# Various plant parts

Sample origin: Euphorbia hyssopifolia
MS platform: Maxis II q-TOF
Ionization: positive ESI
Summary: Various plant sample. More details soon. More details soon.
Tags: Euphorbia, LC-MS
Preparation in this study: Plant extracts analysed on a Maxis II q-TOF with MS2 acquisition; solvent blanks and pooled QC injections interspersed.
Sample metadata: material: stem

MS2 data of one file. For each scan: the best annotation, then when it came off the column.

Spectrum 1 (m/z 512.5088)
big peaks, over 33%: 495.477 [C32H63O3+] | mid-size peaks, 8 to 33%: 449.470 [C31H61O+]; 450.473; 496.479 | small peaks, up to 8%: 81.070; 83.088; 85.101; 95.087 [C7H11+]; 97.101 [C7H13+]; 109.102; 111.117; 121.102; 123.117; 125.132; 139.149; 165.164; 167.106; 167.181; 169.159; 183.176 [C12H23O+]; 227.235; 431.462; 432.462; 449.534; 451.476; 467.484; 468.479; 497.476
Annotation: Ion C32H66NO3+, likely [M+NH4]+ of C32H62O3; structure open. (p = 0.99). RT = 19.72 min

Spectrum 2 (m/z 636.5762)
big peaks, over 33%: 81.070 [C6H9+]; 93.070 [C7H9+]; 95.087 [C7H11+]; 107.053; 107.086 [C8H11+]; 109.101 [C8H13+]; 121.101; 123.117; 133.100 [C10H13+]; 135.116 [C10H15+]; 137.134 [C10H17+]; 141.090 [C8H13O2+]; 145.103; 147.116; 149.133; 161.131 [C12H17+]; 163.146; 173.095 [C12H13O+]; 175.112 [C12H15O+]; 175.148 [C13H19+]; 177.163 [C13H21+]; 189.164 [C14H21+]; 191.182; 229.195 [C17H25+]; 339.292; 409.381 [C30H49+]; 601.488; 602.488
Annotation: The ion is C43H74NO2+. (p = 0.98). RT = 19.80 min

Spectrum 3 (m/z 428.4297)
big peaks, over 33%: 81.070 [C6H9+]; 95.087 [C7H11+]; 109.101 [C8H13+]; 123.117; 137.132 [C10H17+]; 149.130; 163.146 [C12H19+]; 177.164 [C13H21+]; 411.395 [C30H51+] | mid-size peaks, 8 to 33%: 93.069 [C7H9+]; 111.117 [C8H15+]; 121.102; 135.118 [C10H15+]; 151.147 [C11H19+]; 161.133 [C12H17+]; 179.178 [C13H23+]; 191.179 [C14H23+]; 203.176; 205.194 [C15H25+]; 217.194 [C16H25+]; 219.213 [C16H27+]; 233.225 [C17H29+]; 247.247; 259.243 [C19H31+]; 261.263; 329.319 [C24H41+]; 409.377; 426.380
Annotation: The ion is C30H54N+. (p = 0.99). RT = 20.02 min

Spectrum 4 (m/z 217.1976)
big peaks, over 33%: 217.195 [precursor] | mid-size peaks, 8 to 33%: 95.083; 107.088; 109.101 [C8H13+]; 121.102; 123.119; 161.132 [C12H17+] | small peaks, up to 8%: 73.009; 81.072; 93.072 [C7H9+]; 105.071 [C8H9+]; 107.056; 111.113; 119.086 [C9H11+]; 123.084; 133.064; 136.117; 137.130; 141.814; 141.904; 147.115; 148.125; 149.165; 158.063; 162.132; 175.148 [C13H19+]; 182.122; 189.164 [C14H21+]
Annotation: The ion is C16H25+. (p = 1.00). RT = 18.30 min

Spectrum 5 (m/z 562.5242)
big peaks, over 33%: 175.148 [C13H19+]; 189.163 [C14H21+]; 271.241 [C20H31+] | mid-size peaks, 8 to 33%: 95.086 [C7H11+]; 109.101 [C8H13+]; 147.115; 149.131; 161.133 [C12H17+]; 176.150; 215.180 [C16H23+]; 272.244 | small peaks, up to 8%: 81.071 [C6H9+]; 93.072; 105.068 [C8H9+]; 107.086; 119.087 [C9H11+]; 121.101; 123.117; 133.101 [C10H13+]; 135.118 [C10H15+]; 162.137; 163.148 [C12H19+]; 177.163; 187.146 [C14H19+]; 190.167; 191.167; 201.164 [C15H21+]; 547.441
Annotation: Ion C36H68NO3+, likely [M+NH4]+ of C36H64O3; structure open. (p = 0.98). RT = 18.73 min

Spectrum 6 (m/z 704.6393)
big peaks, over 33%: 409.383 [C30H49+] | mid-size peaks, 8 to 33%: 109.101 [C8H13+]; 121.102; 137.135; 149.133; 177.162 [C13H21+]; 191.180 [C14H23+]; 203.180 [C15H23+]; 205.194 [C15H25+]; 217.194 [C16H25+]; 231.212 [C17H27+]; 259.241 [C19H31+]; 285.258 [C21H33+]; 410.386 | small peaks, up to 8%: 81.070 [C6H9+]; 95.086 [C7H11+]; 123.116; 135.116 [C10H15+]; 147.117; 161.134 [C12H17+]; 163.147 [C12H19+]; 179.177 [C13H23+]; 189.164 [C14H21+]; 229.196 [C17H25+]; 257.227; 271.240 [C20H31+]; 299.277; 411.387
Annotation: Ion C48H82NO2+, likely [M+NH4]+ of C48H78O2; structure open. (p = 0.90). RT = 19.24 min.
Possible structures for C48H78O2 [M+NH4]+ (probability): 9% C=C(C)C1CCC2(C)CCC3(C)C(CCC4C5(C)CCC(OC(=O)CCCCCCCC=CCC=CCC=CCC)C(C)(C)C5CCC43C)C12 | 5% CCC=CCC=CCC=CCCCCCCCC(=O)OC1CCC2(C)C(CCC3(C)C2CC=C2C4C(C)C(C)CCC4(C)CCC23C)C1(C)C | 86% none of these

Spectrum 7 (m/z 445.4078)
big peaks, over 33%: 147.117; 175.111 [C12H15O+]; 193.122 [C12H17O2+] | mid-size peaks, 8 to 33%: 93.070 [C7H9+]; 105.070 [C8H9+]; 107.086 [C8H11+]; 109.100 [C8H13+]; 133.066 [C9H9O+]; 133.101 [C10H13+]; 148.119; 189.165 [C14H21+] | small peaks, up to 8%: 79.053; 81.069 [C6H9+]; 91.055 [C7H7+]; 95.084 [C7H11+]; 107.049 [C7H7O+]; 111.080 [C7H11O+]; 119.085 [C9H11+]; 121.067; 125.062; 131.082; 134.101; 147.080; 149.131; 157.102 [C12H13+]; 176.113; 194.129; 203.180
Annotation: The ion is C30H53O2+. (p = 0.98). RT = 19.97 min
